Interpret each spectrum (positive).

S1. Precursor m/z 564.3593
(56.050,0.02) (70.066,0.08) (72.081,0.03) (84.045,0.02)
(84.081,0.03) (86.097,0.05) (87.045,0.12) [C4H7O2+] (89.060,1.00) [C4H9O2+]
(90.064,0.04) (120.081,0.04) (129.103,0.03) (133.086,0.51) [C6H13O3+]
(134.089,0.05) (136.076,0.02) (159.092,0.02) (175.096,0.03)
(177.112,0.08) [C8H17O4+]
-> Composition C24H54NO13+; not identified further. Class: Organooxygen compounds. Retention 2.7 min.

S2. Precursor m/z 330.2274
(74.097,0.12) (85.065,0.12) [C5H9O+] (91.889,0.12) (93.070,0.09) [C7H9+]
(95.086,0.09) [C7H11+] (99.045,0.22) [C5H7O2+] (109.065,0.14) [C7H9O+] (111.081,0.09) [C7H11O+]
(123.081,0.13) [C8H11O+] (133.101,0.16) [C10H13+] (135.081,0.12) [C9H11O+] (139.112,0.09) [C9H15O+]
(149.060,0.10) [C9H9O2+] (149.096,0.11) [C10H13O+] (151.112,0.20) [C10H15O+] (153.091,0.09) [C9H13O2+]
(167.107,0.16) [C10H15O2+] (169.122,0.19) [C10H17O2+] (175.112,0.11) [C12H15O+] (209.117,0.63)
(231.138,0.10) [C15H19O2+] (233.154,0.29) [C15H21O2+] (249.149,0.18) [C15H21O3+] (251.164,0.90) [C15H23O3+]
(267.159,1.00) [C15H23O4+] (268.163,0.16) (284.222,0.12) [C16H30NO3+] (330.228,0.16) [precursor]
-> Ion C17H32NO5+, likely [M+NH4]+ of C17H28O5; structure open. Retention 3.0 min.
Candidates for C17H28O5 [M+NH4]+, with the chance of each: Arteether, CCOC1OC2OC3(C)CCC4C(C)CCC(C1C)C24OO3, p=0.22 | none of these, p=0.78

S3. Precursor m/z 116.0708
(55.055,0.07) [C4H7+] (70.066,1.00) [C4H8N+] (71.069,0.05) (72.081,0.80) [C4H10N+]
(74.024,0.05) [C2H4NO2+] (116.071,0.26) [precursor]
-> Composition C5H10NO2+; not identified further. Possibly formed in the source. Retention 0.3 min.

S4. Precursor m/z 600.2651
(70.066,0.22) (72.081,0.06) (83.086,0.04) (84.045,0.03)
(84.081,0.04) (86.097,0.16) (91.055,0.04) [C7H7+] (110.072,0.09)
(119.049,0.05) [C8H7O+] (129.102,0.07) (136.076,0.08) (166.194,0.04)
(204.159,0.04) [C10H22NO3+] (249.112,1.00) [C14H17O4+] (250.116,0.15) (455.800,0.04)
(479.362,0.04) (543.500,0.04) (598.475,0.05)
-> Composition C28H42NO13+; not identified further. Class: Lignan glycosides. Retention 2.5 min.

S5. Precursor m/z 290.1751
(69.034,0.01) (71.050,0.03) [C4H7O+] (83.086,0.01) (85.065,0.01)
(91.055,0.02) [C7H7+] (93.070,0.09) [C7H9+] (95.086,0.02) [C7H11+] (97.102,0.02) [C7H13+]
(99.044,0.01) (101.060,0.01) (107.086,0.03) [C8H11+] (109.065,0.01)
(111.081,0.01) (123.081,0.02) [C8H11O+] (124.112,0.39) [C8H14N+] (125.096,0.10) [C8H13O+]
(125.116,0.04) (127.075,0.01) (143.107,0.33) [C8H15O2+] (144.110,0.02)
(151.111,0.01) (169.086,0.02) [C9H13O3+] (191.143,0.01) (209.154,0.02)
(255.122,0.01) (260.165,0.01) (268.891,0.02) (290.175,1.00) [precursor]
-> Composition C17H24NO3+; not identified further. Retention 2.5 min.

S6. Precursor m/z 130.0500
(69.071,0.03) (70.066,0.03) (84.045,1.00) [C4H6NO+] (85.048,0.05)
(86.097,0.38) (88.040,0.09) [C3H6NO2+] (90.055,0.15) (130.050,0.18) [precursor]
-> Composition C5H8NO3+; not identified further. Possibly formed in the source. Retention 0.3 min.

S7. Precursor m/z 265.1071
(93.070,0.07) [C7H9+] (95.050,0.07) [C6H7O+] (95.086,0.07) [C7H11+] (99.045,0.25) [C5H7O2+]
(101.060,0.13) [C5H9O2+] (105.070,0.07) [C8H9+] (107.086,0.15) [C8H11+] (109.065,0.09) [C7H9O+]
(111.081,0.12) [C7H11O+] (121.101,0.11) [C9H13+] (123.081,0.17) [C8H11O+] (125.060,0.11) [C7H9O2+]
(131.086,0.07) [C10H11+] (139.112,0.09) (145.065,0.20) [C10H9O+] (149.096,0.34) [C10H13O+]
(167.107,0.27) [C10H15O2+] (173.060,0.43) [C11H9O2+] (174.063,0.08) (189.127,0.12)
(190.063,0.10) (191.107,0.16) [C12H15O2+] (205.086,0.28) [C12H13O3+] (207.138,0.09)
(209.117,1.00) [C12H17O3+] (217.086,0.24) [C13H13O3+] (231.138,0.16) (249.148,0.26)
-> Composition C14H17O5+; not identified further. Retention 3.0 min.

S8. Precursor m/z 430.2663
(57.905,0.06) (72.082,0.14) [C4H10N+] (72.959,0.07) (86.097,1.00) [C5H12N+]
(90.024,0.07) (91.889,0.09) (130.050,0.20) [C5H8NO3+] (143.118,0.17) [C7H15N2O+]
(147.076,0.89) [C5H11N2O3+] (171.113,0.24) [C8H15N2O2+] (204.980,0.08) (260.161,0.34) [C11H22N3O4+]
(277.073,0.08) (355.893,0.07) (406.759,0.07) (408.754,0.09)
-> Ion C19H36N5O6+, likely [M+H]+ of C19H35N5O6; structure open. Retention 1.2 min.
Candidates for C19H35N5O6 [M+H]+, with the chance of each: CC(C)CC(NC(=O)C(NC(=O)C(C)N)C(C)C)C(=O)NC(CCC(N)=O)C(=O)O (in silico), p=0.09 | CCC(C)C(NC(=O)C(NC(=O)C(C)N)C(C)C)C(=O)NC(CCC(N)=O)C(=O)O (in silico), p=0.03 | none of these, p=0.88

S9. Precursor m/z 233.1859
(85.988,0.05) (95.086,0.11) [C7H11+] (97.065,0.11) [C6H9O+] (107.086,0.15) [C8H11+]
(109.102,0.08) [C8H13+] (111.081,0.05) [C7H11O+] (113.964,0.08) (125.096,0.07) [C8H13O+]
(135.081,0.08) (142.123,0.06) [C8H16NO+] (153.091,0.24) (154.123,0.07) [C9H16NO+]
(155.107,0.12) [C9H15O2+] (164.930,0.15) (170.118,1.00) [C9H16NO2+] (171.121,0.09)
(172.133,0.34) [C9H18NO2+] (173.117,0.09) [C9H17O3+] (181.086,0.10) (181.122,0.06)
(188.925,0.12) (193.930,0.67) (199.097,0.07) (211.941,0.25)
(216.105,0.10) (217.106,0.07)
-> Composition C11H25N2O3+; not identified further. Another ion of the same compound would help confirm this. Retention 2.6 min.

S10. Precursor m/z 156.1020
(69.071,0.02) (78.998,0.02) (84.081,0.03) (88.040,0.05) [C3H6NO2+]
(94.066,0.02) (95.050,0.03) (97.008,0.05) (97.065,0.03)
(106.992,0.13) (111.969,0.03) (112.076,1.00) [C6H10NO+] (113.079,0.08)
(125.003,0.13) (138.091,0.03) (156.102,0.02) [precursor]
-> Composition C8H14NO2+; not identified further. Retention 0.8 min.
Candidates for C8H13NO2 [M+H]+, with the chance of each: 2-(7-oxoazepan-2-yl)acetaldehyde, O=CCC1CCCCC(=O)N1, p=0.07 | 2-[(2S,4S)-4-methyl-6-oxopiperidin-2-yl]acetaldehyde, CC1CC(=O)NC(CC=O)C1, p=0.04 | none of these, p=0.89

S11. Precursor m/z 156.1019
(55.055,0.03) (67.055,0.27) [C5H7+] (78.998,0.02) (93.070,0.08) [C7H9+]
(95.086,0.29) [C7H11+] (96.089,0.03) (97.008,0.06) (106.992,0.13)
(111.081,0.10) [C7H11O+] (125.003,0.14) (139.075,1.00) [C8H11O2+] (140.079,0.11)
(156.102,0.14) [precursor]
-> Composition C8H14NO2+; not identified further. Retention 2.2 min.

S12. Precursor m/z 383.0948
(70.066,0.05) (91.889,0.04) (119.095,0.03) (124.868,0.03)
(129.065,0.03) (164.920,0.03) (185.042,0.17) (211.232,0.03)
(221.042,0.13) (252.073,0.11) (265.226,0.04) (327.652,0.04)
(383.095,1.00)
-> Not annotated. Retention 1.0 min.

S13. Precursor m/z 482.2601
(61.029,0.04) (69.034,0.12) [C4H5O+] (70.066,0.06) (79.098,0.04)
(81.070,0.04) [C6H9+] (85.029,0.08) [C4H5O2+] (86.097,0.11) (87.045,0.08) [C4H7O2+]
(93.070,0.09) [C7H9+] (95.942,0.05) (97.029,0.23) [C5H5O2+] (107.086,0.07) [C8H11+]
(115.039,0.32) [C5H7O3+] (127.039,0.06) [C6H7O3+] (133.050,0.26) [C5H9O4+] (135.117,0.19) [C10H15+]
(151.039,0.22) [C8H7O3+] (153.127,1.00) [C10H17O+] (154.131,0.13) (181.050,0.05) [C9H9O4+]
(190.151,0.05) (198.987,0.05) (216.126,0.05) (312.740,0.05)
-> Ion C21H40NO11+, likely [M+NH4]+ of C21H36O11; structure open. Retention 2.8 min.
Candidates for C21H36O11 [M+NH4]+, with the chance of each: C=CC1(C)CCC(C(C)(C)OC2OC(COC3OCC(O)(CO)C3O)C(O)C(O)C2O)O1, p=0.13 | CC1(C)C2CCC(O)(COC3OC(COC4OCC(O)(CO)C4O)C(O)C(O)C3O)C1C2, p=0.04 | CC1(C)OC2(C)CCC1CC2OC1OC(COC2OCC(O)(CO)C2O)C(O)C(O)C1O, p=0.04 | Linalool oxide D 3-[apiosyl-(1->6)-glucoside], C=CC1(C)CCC(OC2OC(COC3OCC(O)(CO)C3O)C(O)C(O)C2O)C(C)(C)O1, p=0.04 | none of these, p=0.75

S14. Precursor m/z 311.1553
(109.045,1.00) [C7H6F+] (110.048,0.06) (116.050,0.17) (123.081,0.02)
(125.096,0.03) (156.011,0.02) (156.076,0.03) (166.065,0.04) [C12H8N+]
(221.064,0.03) (234.071,0.10) [C16H9FN+] (247.079,0.05) (262.103,0.48) [C18H13FN+]
(263.106,0.11) (275.200,0.02) (280.113,0.04) (293.145,0.15) [C19H18FN2+]
(294.148,0.04) (311.155,0.64) [precursor]
-> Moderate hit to N-desmethyl-citalopram, c12ccc(C#N)cc1COC2(CCCNC)c1ccc(F)cc1; C19H19FN2O as [M+H]+. The formula is firmer than the structure. Retention 3.4 min.

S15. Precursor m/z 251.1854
(57.034,0.08) [C3H5O+] (59.050,1.00) [C3H7O+] (60.053,0.04) (81.071,0.02)
(99.045,0.03) (107.086,0.03) (113.060,0.03) (117.091,0.08) [C6H13O2+]
(123.081,0.03) (133.102,0.02) (137.096,0.02) (157.101,0.02)
(175.112,0.03) (189.127,0.02) (209.117,0.03) (217.123,0.03)
(235.132,0.03) (251.186,0.02) [precursor]
-> Ion C12H27O5+, likely [M+H]+ of C12H26O5; structure open. Retention 2.8 min.
Candidates for C12H26O5 [M+H]+, with the chance of each: Tetrapropylene glycol, CC(O)COC(C)COC(C)COC(C)CO, p=0.48 | CC(O)COCC(C)OC(C)COCC(C)O, p=0.05 | 1-[2-[2-(2-hydroxypropoxy)propoxy]propoxy]propan-2-ol, CC(O)COCC(C)OCC(C)OCC(C)O, p=0.04 | CC(O)COC(C)COCC(C)OCC(C)O, p=0.04 | none of these, p=0.39

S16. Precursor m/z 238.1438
(55.019,0.07) [C3H3O+] (66.923,0.06) (70.066,0.06) [C4H8N+] (81.070,0.07) [C6H9+]
(84.903,0.07) (85.065,0.06) [C5H9O+] (89.060,0.08) (94.070,0.06)
(95.050,0.08) [C6H7O+] (99.044,0.10) [C5H7O2+] (105.034,0.12) [C7H5O+] (110.874,0.06)
(111.081,0.66) [C7H11O+] (123.081,0.08) [C8H11O+] (133.065,0.07) [C9H9O+] (163.075,0.10) [C10H11O2+]
(172.790,0.07) (179.107,0.07) [C11H15O2+] (181.123,0.09) [C11H17O2+] (185.901,0.08)
(192.138,0.09) [C12H18NO+] (215.912,0.10) (215.937,0.08) (220.133,0.76) [C13H18NO2+]
(221.117,0.08) [C13H17O3+] (221.154,0.07) (221.877,0.06) (238.144,1.00) [precursor]
-> Composition C13H20NO3+; not identified further. Retention 2.6 min.

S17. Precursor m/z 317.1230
(69.034,0.09) [C4H5O+] (74.097,0.12) (81.034,0.20) [C5H5O+] (86.097,0.17)
(87.045,0.07) [C4H7O2+] (97.029,0.11) [C5H5O2+] (115.039,0.10) [C5H7O3+] (116.071,0.08)
(153.055,0.08) [C8H9O3+] (167.070,0.25) [C9H11O3+] (170.058,0.13) [C8H10O4+•] (178.063,0.19) [C10H10O3+•]
(182.057,0.28) [C9H10O4+•] (185.081,0.31) [C9H13O4+] (192.079,0.10) [C11H12O3+•] (194.057,1.00) [C10H10O4+•]
(197.081,0.76) [C10H13O4+] (198.084,0.09) (209.081,0.63) [C11H13O4+] (210.084,0.10)
(219.102,0.08) [C13H15O3+] (223.096,0.09) [C12H15O4+] (227.091,0.23) [C11H15O5+] (235.096,0.14) [C13H15O4+]
(251.091,0.24) [C13H15O5+] (263.091,0.39) [C14H15O5+] (264.095,0.10) (281.102,0.18) [C14H17O6+]
-> Formula C14H20O8 ([M+H]+), rings plus double bonds: 5. No structure assigned. Retention 2.2 min.

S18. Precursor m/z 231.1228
(55.055,0.21) [C4H7+] (57.034,0.13) [C3H5O+] (69.071,0.13) [C5H9+] (79.055,0.06) [C6H7+]
(83.086,1.00) [C6H11+] (84.090,0.06) (87.081,0.03) (93.070,0.09) [C7H9+]
(95.086,0.05) [C7H11+] (107.086,0.04) [C8H11+] (111.081,0.44) [C7H11O+] (112.084,0.04)
(121.065,0.05) [C8H9O+] (121.101,0.18) [C9H13+] (129.091,0.11) [C7H13O2+] (131.086,0.07) [C10H11+]
(139.075,0.09) [C8H11O2+] (149.096,0.06) [C10H13O+] (157.086,0.34) [C8H13O3+] (167.107,0.11) [C10H15O2+]
(170.118,0.10) (175.097,0.52) [C8H15O4+] (176.100,0.06) (184.169,0.03)
(185.117,0.03) (213.112,0.35) [C11H17O4+] (214.115,0.06) (231.123,0.43) [precursor]
-> Ion C11H19O5+, likely [M+H]+ of C11H18O5; structure open. Retention 2.6 min.
Candidates for C11H18O5 [M+H]+, with the chance of each: 8-(oxiran-2-ylmethoxy)-8-oxooctanoic acid, O=C(O)CCCCCCC(=O)OCC1CO1, p=0.28 | none of these, p=0.72

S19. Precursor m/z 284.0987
(70.066,0.19) [C4H8N+] (85.029,0.02) (86.097,0.03) (116.071,0.11) [C5H10NO2+]
(141.102,0.13) [C7H13N2O+] (152.057,1.00) [C5H6N5O+] (153.060,0.06) (169.097,0.10) [C8H13N2O2+]
(187.108,0.05)
-> Ion C10H14N5O5+, likely [M+H]+ of C10H13N5O5; structure open. Class: Purine nucleosides. Retention 0.4 min.
Candidates for C10H13N5O5 [M+H]+, with the chance of each: Guanosine, Nc1nc2c(ncn2C2OC(CO)C(O)C2O)c(=O)[nH]1, p=0.18 | Crotonoside, Nc1nc(O)nc2c1ncn2C1OC(CO)C(O)C1O, p=0.04 | none of these, p=0.78

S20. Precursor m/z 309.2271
(57.034,0.08) [C3H5O+] (59.050,1.00) [C3H7O+] (81.070,0.05) [C6H9+] (85.065,0.04)
(93.070,0.05) [C7H9+] (95.050,0.06) [C6H7O+] (97.065,0.04) [C6H9O+] (99.044,0.06) [C5H7O2+]
(99.081,0.06) [C6H11O+] (107.086,0.04) [C8H11+] (109.065,0.05) [C7H9O+] (109.101,0.05) [C8H13+]
(117.091,0.18) [C6H13O2+] (119.086,0.04) [C9H11+] (121.101,0.06) [C9H13+] (123.081,0.07) [C8H11O+]
(125.096,0.08) [C8H13O+] (127.112,0.04) (133.101,0.06) [C10H13+] (135.080,0.06) [C9H11O+]
(145.101,0.04) [C11H13+] (149.096,0.04) [C10H13O+] (153.041,0.04) (153.091,0.05) [C9H13O2+]
(209.117,0.04) (275.201,0.04) (290.211,0.05) (309.225,0.21) [precursor]
-> Ion C15H33O6+, likely [M+H]+ of C15H32O6; structure open. Retention 3.1 min.
Candidates for C15H32O6 [M+H]+, with the chance of each: PPG (5), CC(O)COC(C)COC(C)COC(C)COC(C)CO, p=0.18 | none of these, p=0.82

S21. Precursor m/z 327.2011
(59.005,0.03) (70.066,0.07) (73.029,0.05) [C3H5O2+] (74.009,0.04)
(89.060,1.00) [C4H9O2+ (piece *CCOCCO)] (90.063,0.07) (96.041,0.04) (99.044,0.55) [C5H7O2+]
(107.050,0.35) [C7H7O+] (117.055,0.06) [C5H9O3+] (131.049,0.06) [C9H7O+] (133.086,0.57) [C6H13O3+ (piece *CCOCCOCCO)]
(140.068,0.09) (141.071,0.05) (149.060,0.08) [C9H9O2+] (177.112,0.09) [C8H17O4+ (piece *CCOCCOCCOCCO)]
(209.078,0.05) (213.261,0.04) (327.199,0.05) [precursor]
-> Best structure, with high confidence: heptaethylene glycol, OCCOCCOCCOCCOCCOCCOCCO (C14H30O8, [M+H]+). Retention 2.2 min.
Candidates for C14H30O8 [M+H]+, with the chance of each: heptaethylene glycol, OCCOCCOCCOCCOCCOCCOCCO, p=0.94 | none of these, p=0.06

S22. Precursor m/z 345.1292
(70.066,0.03) (72.081,0.04) (86.097,0.15) [C5H12N+] (87.056,0.02)
(110.060,0.02) (116.071,0.03) (130.050,0.02) (141.018,0.05) [C6H5O4+]
(152.071,1.00) [C8H10NO2+] (153.074,0.11) (183.113,0.03) (185.165,0.03)
(216.098,0.03) (217.083,0.03) (228.134,0.04)
-> [M+NH4]+ of C14H17NO8: Acetaminophen glucuronide, CC(=O)Nc1ccc(OC2OC(C(=O)O)C(O)C(O)C2O)cc1, or an isomer much like it. Retention 0.5 min.
Candidates for C14H17NO8 [M+NH4]+, with the chance of each: Acetaminophen glucuronide, CC(=O)Nc1ccc(OC2OC(C(=O)O)C(O)C(O)C2O)cc1, p=0.92 | none of these, p=0.08

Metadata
Organism or sample type: Homo sapiens
Instrument: Q Exactive
Study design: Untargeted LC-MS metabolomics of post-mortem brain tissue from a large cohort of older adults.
Run details: material: brain tissue
Project: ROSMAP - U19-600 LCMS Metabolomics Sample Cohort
